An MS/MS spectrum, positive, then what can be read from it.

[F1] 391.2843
109.101 = 64 "C8H13+"
123.117 = 79 "C9H15+"
133.101 = 77
135.117 = 34
147.117 = 71 "C11H15+"
149.023 = 999 "C8H5O3+"
149.132 = 39
150.027 = 99
161.132 = 40
167.034 = 103 "C8H7O4+"
175.148 = 70 "C13H19+"
201.164 = 31
257.226 = 496 "C19H29+"
258.229 = 124
Interpretation: C24H39O4+; most likely C24H38O4 as [M+H]+. No structure assigned. RT 450 s.
Chance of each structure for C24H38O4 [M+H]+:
- COCC(O)COC(=O)C1(C)CCCC2(C)C3CCC(C(C)C)=CC3=CCC12: 0.07
- CC(C)=C1C=C2CCC3C(C)(C(=O)OCCOCCO)CCCC3(C)C2CC1 (in silico): 0.04
- not listed: 0.89

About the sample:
Organism or sample type: Homo sapiens
Mass spectrometer: Q Exactive
Preparation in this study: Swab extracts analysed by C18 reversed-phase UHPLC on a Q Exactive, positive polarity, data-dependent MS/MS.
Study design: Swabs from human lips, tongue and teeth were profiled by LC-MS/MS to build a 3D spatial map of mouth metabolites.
Material: mouth swab
Method: C18 RP-UHPLC, Q Exactive, positive mode
Project: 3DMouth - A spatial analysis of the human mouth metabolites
Tags: Human, Swab, Mouth, Teeth
Accession: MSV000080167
